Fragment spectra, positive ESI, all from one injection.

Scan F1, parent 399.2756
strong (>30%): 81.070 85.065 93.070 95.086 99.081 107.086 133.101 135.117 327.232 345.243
Likely formula C22H38O6 ([M+H]+, ion C22H39O6+). (p = 0.85). It comes off at 4.3 min.
Fragment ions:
345.243 = C22H33O3+ (loss of 3 H2O)
327.232 = C22H31O2+ (loss of H8O4)
135.117 = C10H15+
107.086 = C8H11+
99.081 = C6H11O+
95.086 = C7H11+
93.070 = C7H9+
85.065 = C5H9O+
81.070 = C6H9+

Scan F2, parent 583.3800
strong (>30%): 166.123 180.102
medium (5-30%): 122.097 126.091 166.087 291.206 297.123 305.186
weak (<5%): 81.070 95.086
Not annotated. It comes off at 4.3 min.

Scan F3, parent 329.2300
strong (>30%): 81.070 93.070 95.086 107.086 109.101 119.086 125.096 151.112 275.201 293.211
Ion formula C18H33O5+; adduct and structure open. (p = 1.00). It comes off at 4.4 min.
Fragment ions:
293.211 = C18H29O3+ (loss of 2 H2O)
275.201 = C18H27O2+ (loss of 3 H2O)
151.112 = C10H15O+
125.096 = C8H13O+
119.086 = C9H11+
109.101 = C8H13+
107.086 = C8H11+
95.086 = C7H11+
93.070 = C7H9+
81.070 = C6H9+

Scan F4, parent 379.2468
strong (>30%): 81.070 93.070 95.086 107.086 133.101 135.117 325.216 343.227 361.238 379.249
Likely formula C22H34O5 ([M+H]+, ion C22H35O5+). (p = 0.82). It comes off at 4.4 min.
Fragment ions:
379.249 = precursor
361.238 = C22H33O4+ (loss of H2O)
343.227 = C22H31O3+ (loss of 2 H2O)
325.216 = C22H29O2+ (loss of 3 H2O)
135.117 = C10H15+
107.086 = C8H11+
95.086 = C7H11+
93.070 = C7H9+
81.070 = C6H9+

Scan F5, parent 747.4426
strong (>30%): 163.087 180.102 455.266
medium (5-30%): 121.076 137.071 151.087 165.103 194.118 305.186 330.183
Unassigned. It comes off at 4.3 min.

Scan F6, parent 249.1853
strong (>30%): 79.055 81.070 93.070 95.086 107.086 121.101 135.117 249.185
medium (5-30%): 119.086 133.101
Ion formula C16H25O2+; adduct and structure open. (p = 1.00). It comes off at 4.4 min.
Fragment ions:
249.185 = precursor
135.117 = C10H15+
119.086 = C9H11+
107.086 = C8H11+
95.086 = C7H11+
93.070 = C7H9+
81.070 = C6H9+
79.055 = C6H7+

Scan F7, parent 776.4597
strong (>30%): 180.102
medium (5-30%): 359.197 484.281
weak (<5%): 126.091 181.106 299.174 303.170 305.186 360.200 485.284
No annotation. It comes off at 4.5 min.

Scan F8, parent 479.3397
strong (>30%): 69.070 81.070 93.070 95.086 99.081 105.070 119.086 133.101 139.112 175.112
Ion formula C28H47O6+; adduct and structure open. Likely class: Prenol lipids. (p = 1.00). It comes off at 4.3 min.
Fragment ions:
175.112 = C12H15O+
139.112 = C9H15O+
119.086 = C9H11+
105.070 = C8H9+
99.081 = C6H11O+
95.086 = C7H11+
93.070 = C7H9+
81.070 = C6H9+
69.070 = C5H9+
Ranked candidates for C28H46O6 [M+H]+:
CCC(O)C(C)C1OC1CC(C)(O)C=CC=C(C)C1OC(=O)CC(O)CCC(C)CC=CC1C: 5%
CCC(OC)C(C)C1OC1C(O)C(C)C=CC=C(C)C1OC(=O)CC(O)CCCCC=CC1C: 4%
C=CCOC(=O)CC1CCC(C)C(C(C)=CC=CC(C)CC2(C)OC2C(C)C(OC)C(C)O)O1: 3%
CCC(O)C(C)C1OC1CC(C)C=CC=C(C)C1OC(=O)CC(O)CCC(C)C(O)C=CC1C (in silico): 3%
none of these: 85%

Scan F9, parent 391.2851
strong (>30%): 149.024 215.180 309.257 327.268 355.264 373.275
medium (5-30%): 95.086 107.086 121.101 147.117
C24H38O4, seen as [M+H]+. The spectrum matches 12-Ketolithocholic acid, CC(CCC(=O)O)C1CCC2C3CCC4CC(O)CCC4(C)C3CC(=O)C12C (MSI level 2). Belongs to Lipids and lipid-like molecules > Steroids and steroid derivatives. It comes off at 4.5 min.
Fragment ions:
373.275 = C24H37O3+ (loss of H2O)
355.264 = C24H35O2+ (loss of 2 H2O)
327.268 = C23H35O+ (loss of CH2O2 + H2O)
309.257 = C23H33+ (loss of CH6O4)
215.180 = C16H23+
147.117 = C11H15+
107.086 = C8H11+
95.086 = C7H11+

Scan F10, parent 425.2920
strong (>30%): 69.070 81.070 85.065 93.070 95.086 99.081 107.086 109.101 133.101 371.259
Likely formula C24H40O6 ([M+H]+, ion C24H41O6+). (p = 0.77). It comes off at 4.5 min.
Fragment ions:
371.259 = C24H35O3+ (loss of 3 H2O)
109.101 = C8H13+
107.086 = C8H11+
99.081 = C6H11O+
95.086 = C7H11+
93.070 = C7H9+
85.065 = C5H9O+
81.070 = C6H9+
69.070 = C5H9+
Ranked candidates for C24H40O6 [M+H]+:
muqubilone, CC(=O)CCCC(C)(C)C(=O)CCC(C)=CCCC1(C)CCC(C(C)C(=O)O)OO1: 23%
CCC1C(CCCCCCC2(C)CC(C)(CC(=O)O)OO2)C2C(O)C(O)C=C(C)C12: 4%
none of these: 73%

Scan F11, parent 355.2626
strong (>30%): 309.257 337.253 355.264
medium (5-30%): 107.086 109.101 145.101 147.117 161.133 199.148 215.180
Ion formula C24H35O2+; adduct and structure open. (p = 1.00). It comes off at 4.5 min.
Fragment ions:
355.264 = precursor
337.253 = C24H33O+ (loss of H2O)
309.257 = C23H33+ (loss of CH2O2)
215.180 = C16H23+
199.148 = C15H19+
161.133 = C12H17+
147.117 = C11H15+
145.101 = C11H13+
109.101 = C8H13+
107.086 = C8H11+

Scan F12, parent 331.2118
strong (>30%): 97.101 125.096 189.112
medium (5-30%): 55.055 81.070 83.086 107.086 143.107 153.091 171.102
Likely formula C17H30O6 ([M+H]+, ion C17H31O6+). (p = 0.97). It comes off at 4.4 min.
Fragment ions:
189.112 = C9H17O4+
171.102 = C9H15O3+
153.091 = C9H13O2+
143.107 = C8H15O2+
125.096 = C8H13O+
107.086 = C8H11+
97.101 = C7H13+
83.086 = C6H11+
81.070 = C6H9+
55.055 = C4H7+
Ranked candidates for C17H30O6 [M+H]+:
O=C(O)CCCCCCCOC(=O)CCCCCCCC(=O)O (in silico): 10%
none of these: 90%

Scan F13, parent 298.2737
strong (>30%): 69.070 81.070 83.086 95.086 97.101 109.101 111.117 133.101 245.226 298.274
Ion formula C18H36NO2+; adduct and structure open. (p = 1.00). It comes off at 4.3 min.
Fragment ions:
298.274 = precursor
245.226 = C18H29+ (loss of 2 H2O + NH3)
111.117 = C8H15+
109.101 = C8H13+
97.101 = C7H13+
95.086 = C7H11+
83.086 = C6H11+
81.070 = C6H9+
69.070 = C5H9+

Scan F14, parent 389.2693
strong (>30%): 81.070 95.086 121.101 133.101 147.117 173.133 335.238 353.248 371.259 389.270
Ion formula C24H37O4+; adduct and structure open. Likely class: Steroids and steroid derivatives. (p = 1.00). It comes off at 4.3 min.
Fragment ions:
389.270 = precursor
371.259 = C24H35O3+ (loss of H2O)
353.248 = C24H33O2+ (loss of 2 H2O)
335.238 = C24H31O+ (loss of 3 H2O)
173.133 = C13H17+
147.117 = C11H15+
95.086 = C7H11+
81.070 = C6H9+

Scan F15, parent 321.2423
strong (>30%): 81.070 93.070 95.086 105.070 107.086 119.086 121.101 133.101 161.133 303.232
Ion formula C20H33O3+; adduct and structure open. (p = 1.00). It comes off at 4.3 min.
Fragment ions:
303.232 = C20H31O2+ (loss of H2O)
161.133 = C12H17+
119.086 = C9H11+
107.086 = C8H11+
105.070 = C8H9+
95.086 = C7H11+
93.070 = C7H9+
81.070 = C6H9+

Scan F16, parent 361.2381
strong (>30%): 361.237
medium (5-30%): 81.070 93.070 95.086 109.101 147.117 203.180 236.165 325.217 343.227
Ion formula C22H33O4+; adduct and structure open. (p = 0.99). It comes off at 4.5 min.
Fragment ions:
361.237 = precursor
343.227 = C22H31O3+ (loss of H2O)
325.217 = C22H29O2+ (loss of 2 H2O)
203.180 = C15H23+
147.117 = C11H15+
109.101 = C8H13+
95.086 = C7H11+
93.070 = C7H9+
81.070 = C6H9+

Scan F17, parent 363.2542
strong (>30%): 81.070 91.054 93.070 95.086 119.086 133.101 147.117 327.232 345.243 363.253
Ion formula C22H35O4+; adduct and structure open. (p = 1.00). It comes off at 4.4 min.
Fragment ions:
363.253 = precursor
345.243 = C22H33O3+ (loss of H2O)
327.232 = C22H31O2+ (loss of 2 H2O)
147.117 = C11H15+
119.086 = C9H11+
95.086 = C7H11+
93.070 = C7H9+
91.054 = C7H7+
81.070 = C6H9+

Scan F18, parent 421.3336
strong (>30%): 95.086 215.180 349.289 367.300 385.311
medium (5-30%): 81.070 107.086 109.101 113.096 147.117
Ion formula C26H45O4+; adduct and structure open. Likely class: Steroids and steroid derivatives. (p = 1.00). It comes off at 4.5 min.
Fragment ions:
385.311 = C26H41O2+ (loss of 2 H2O)
367.300 = C26H39O+ (loss of 3 H2O)
349.289 = C26H37+ (loss of H8O4)
215.180 = C16H23+
147.117 = C11H15+
113.096 = C7H13O+
109.101 = C8H13+
107.086 = C8H11+
95.086 = C7H11+
81.070 = C6H9+

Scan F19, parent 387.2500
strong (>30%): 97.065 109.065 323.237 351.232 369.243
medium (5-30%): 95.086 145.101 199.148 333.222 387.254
Likely formula C24H34O4 ([M+H]+, ion C24H35O4+). Likely class: Steroids and steroid derivatives. (p = 0.96). It comes off at 4.4 min.
Fragment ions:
387.254 = precursor
369.243 = C24H33O3+ (loss of H2O)
351.232 = C24H31O2+ (loss of 2 H2O)
333.222 = C24H29O+ (loss of 3 H2O)
323.237 = C23H31O+ (loss of CH2O2 + H2O)
199.148 = C15H19+
145.101 = C11H13+
109.065 = C7H9O+
97.065 = C6H9O+
95.086 = C7H11+
Ranked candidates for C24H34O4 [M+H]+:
3,12-Dioxochol-4-en-24-oic Acid, CC(CCC(=O)O)C1CCC2C3CCC4=CC(=O)CCC4(C)C3CC(=O)C12C: 39%
none of these: 61%

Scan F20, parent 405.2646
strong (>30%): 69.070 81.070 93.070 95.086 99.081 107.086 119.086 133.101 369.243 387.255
Likely formula C24H36O5 ([M+H]+, ion C24H37O5+). (p = 0.80). It comes off at 4.3 min.
Fragment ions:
387.255 = C24H35O4+ (loss of H2O)
369.243 = C24H33O3+ (loss of 2 H2O)
119.086 = C9H11+
107.086 = C8H11+
99.081 = C6H11O+
95.086 = C7H11+
93.070 = C7H9+
81.070 = C6H9+
69.070 = C5H9+
Ranked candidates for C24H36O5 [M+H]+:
3alpha,11-Dihydroxy-12-oxo-5beta-chol-9(11)-en-24-oic Acid, CC(CCC(=O)O)C1CCC2C3CCC4CC(O)CCC4(C)C3=C(O)C(=O)C12C: 11%
6,7-diketolithocholic acid, CC(CCC(=O)O)C1CCC2C3C(=O)C(=O)C4CC(O)CCC4(C)C3CCC12C: 5%
none of these: 84%

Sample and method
Acquired on: Q Exactive
Run type: blank
Method: C18 positive ESI, Q Exactive
Project: Amerindians UrbanizationGradient
Keywords: feces, urine, skin, urban
